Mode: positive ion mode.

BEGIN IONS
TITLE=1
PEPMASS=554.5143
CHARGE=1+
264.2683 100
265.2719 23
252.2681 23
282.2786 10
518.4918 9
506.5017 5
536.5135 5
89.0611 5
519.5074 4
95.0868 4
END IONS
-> Assigned ions: 264.2683 C18H34N+, 252.2681 C17H34N+. Ion C34H68NO4+, likely [M+H]+ of C34H67NO4; structure open. (p = 0.98). RT = 441 s

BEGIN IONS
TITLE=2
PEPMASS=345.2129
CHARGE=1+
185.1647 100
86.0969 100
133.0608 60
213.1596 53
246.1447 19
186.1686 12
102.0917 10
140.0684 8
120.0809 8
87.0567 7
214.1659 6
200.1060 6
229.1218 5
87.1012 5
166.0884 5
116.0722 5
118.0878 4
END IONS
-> Main product ions: 246.1447 C10H20N3O4+, 213.1596 C11H21N2O2+, 185.1647 C10H21N2O+, 133.0608 C4H9N2O3+, 102.0917 C5H12NO+, 86.0969 C5H12N+. Ion C15H29N4O5+, likely [M+H]+ of C15H28N4O5; structure open. Likely class: Polypeptides. (p = 0.96). RT = 34 s.
Chance of each structure for C15H28N4O5 [M+H]+: Val-Leu-Asn, CC(C)CC(NC(=O)C(N)C(C)C)C(=O)NC(CC(N)=O)C(=O)O, p=21%; Val-Ile-Asn, CCC(C)C(NC(=O)C(N)C(C)C)C(=O)NC(CC(N)=O)C(=O)O, p=8%; something else, p=71%

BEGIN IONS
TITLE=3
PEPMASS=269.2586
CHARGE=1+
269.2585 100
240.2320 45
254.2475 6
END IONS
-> Tentative composition C16H33N2O+. (p = 0.87). RT = 265 s

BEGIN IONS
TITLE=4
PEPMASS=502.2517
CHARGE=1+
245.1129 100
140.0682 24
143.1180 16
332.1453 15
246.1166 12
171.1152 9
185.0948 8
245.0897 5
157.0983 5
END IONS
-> Ion C21H36N5O9+, likely [M+H]+ of C21H35N5O9; structure open. Likely class: Polypeptides. (p = 0.98). RT = 84 s

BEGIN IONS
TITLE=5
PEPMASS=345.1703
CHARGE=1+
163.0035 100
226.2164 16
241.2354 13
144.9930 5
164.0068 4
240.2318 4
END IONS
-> Ion C15H30NaO5S+, likely [M+Na]+ of C15H30O5S; structure open. Likely class: Fatty Acyls. (p = 0.98). RT = 299 s.
Chance of each structure for C15H30O5S [M+Na]+: 1-dodecanoyloxypropane-1-sulfonic acid, CCCCCCCCCCCC(=O)OC(CC)S(=O)(=O)O, p=6%; 2-hydroxypropylsulfonyl dodecanoate, CCCCCCCCCCCC(=O)OS(=O)(=O)CC(C)O, p=4%; something else, p=90%

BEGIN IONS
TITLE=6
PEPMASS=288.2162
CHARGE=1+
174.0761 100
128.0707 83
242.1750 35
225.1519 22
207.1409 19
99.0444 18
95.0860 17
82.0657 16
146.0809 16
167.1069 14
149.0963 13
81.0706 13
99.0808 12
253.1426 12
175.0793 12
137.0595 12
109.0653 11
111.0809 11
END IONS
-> Assigned ions: 242.1750 C13H24NO3+, 174.0761 C7H12NO4+, 149.0963 C10H13O+, 99.0444 C5H7O2+, 95.0860 C7H11+, 81.0706 C6H9+. Composition C15H30NO4+; not identified further. (p = 0.95). RT = 162 s

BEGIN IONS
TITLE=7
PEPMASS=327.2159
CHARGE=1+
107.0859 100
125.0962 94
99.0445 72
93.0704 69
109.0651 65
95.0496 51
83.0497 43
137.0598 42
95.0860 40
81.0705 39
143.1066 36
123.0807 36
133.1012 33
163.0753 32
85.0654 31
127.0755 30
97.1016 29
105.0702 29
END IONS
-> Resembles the [M+H]+ spectrum of Sterebin A (CC(=O)C=CC1C(C)(O)C(O)C(O)C2C(C)(C)CCCC21C, m/z 311.2217); the precursor differs by +O. Ion C18H31O5+, neutral C18H30O5. Treat the relationship as a lead only. RT = 180 s

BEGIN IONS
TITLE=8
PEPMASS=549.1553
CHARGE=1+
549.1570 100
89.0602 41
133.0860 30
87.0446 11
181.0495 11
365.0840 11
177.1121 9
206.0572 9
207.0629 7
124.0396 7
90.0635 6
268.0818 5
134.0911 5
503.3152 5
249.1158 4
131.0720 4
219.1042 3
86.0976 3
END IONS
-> Assigned ions: 133.0860 C6H13O3+, 89.0602 C4H9O2+. Ion C24H30NaO13+, likely [M+Na]+ of C24H30O13; structure open. Likely class: Tannins. (p = 0.91). RT = 144 s.
Chance of each structure for C24H30O13 [M+Na]+: COc1cc(C(=O)OCC2OC(Oc3c(OC)cc(CO)cc3OC)C(O)C(O)C2O)cc(OC)c1O (in silico), p=17%; COc1cc(C(=O)OCC2OC(Oc3cc(OC)c(OC)c(OC)c3)C(O)C(O)C2O)cc(OC)c1O, p=5%; something else, p=78%

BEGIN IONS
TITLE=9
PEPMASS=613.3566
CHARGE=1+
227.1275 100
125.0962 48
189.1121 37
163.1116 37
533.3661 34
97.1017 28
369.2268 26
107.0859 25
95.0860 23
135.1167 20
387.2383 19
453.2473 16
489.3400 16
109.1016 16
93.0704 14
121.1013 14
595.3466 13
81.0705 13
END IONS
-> Ion C32H53O11+, likely [M+H]+ of C32H52O11; structure open. (p = 0.91). RT = 302 s

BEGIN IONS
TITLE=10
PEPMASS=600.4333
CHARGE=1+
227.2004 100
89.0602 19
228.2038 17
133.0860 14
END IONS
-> Ion C29H62NO11+, likely [M+NH4]+ of C29H58O11; structure open. (p = 0.98). RT = 314 s.
Chance of each structure for C29H58O11 [M+NH4]+: CCCCCCCCCCCC(=O)OCCOCCOCCOCCOCC(O)COCCOCCOCCO (in silico), p=5%; CCCCCCCCCCCC(=O)OCCOCC(O)COCCOCCOCCOCCOCCOCCO (in silico), p=4%; CCCCCCCCCCCC(=O)OCCOCCOCCOCCOCCOCCOCCOCC(O)CO (in silico), p=3%; CCCCCCCCCCCC(=O)OCCOCCOCCOCC(O)COCCOCCOCCOCCO (in silico), p=3%; something else, p=85%

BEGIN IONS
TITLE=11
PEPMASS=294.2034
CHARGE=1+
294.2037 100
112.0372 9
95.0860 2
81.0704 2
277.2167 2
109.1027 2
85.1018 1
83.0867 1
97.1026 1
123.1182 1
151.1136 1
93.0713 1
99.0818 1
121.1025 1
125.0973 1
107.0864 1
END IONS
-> Composition C15H29NNaO3+; not identified further. This ion alone may not settle the call. (p = 0.92). RT = 312 s

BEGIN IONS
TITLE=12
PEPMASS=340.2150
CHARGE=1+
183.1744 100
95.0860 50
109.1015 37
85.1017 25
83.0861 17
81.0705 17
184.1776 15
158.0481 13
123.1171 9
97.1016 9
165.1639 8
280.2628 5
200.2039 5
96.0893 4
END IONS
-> Ion C15H34NO5S+, likely [M+NH4]+ of C15H30O5S; structure open. This ion alone may not settle the call. (p = 0.91). RT = 299 s

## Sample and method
Listed for the study as a whole: Homo sapiens, environmental samples
MS platform: Orbitrap (Q-Exactive)
Study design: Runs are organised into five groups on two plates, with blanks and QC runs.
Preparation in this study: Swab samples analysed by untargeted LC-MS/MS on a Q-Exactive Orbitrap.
Material: swab
Repository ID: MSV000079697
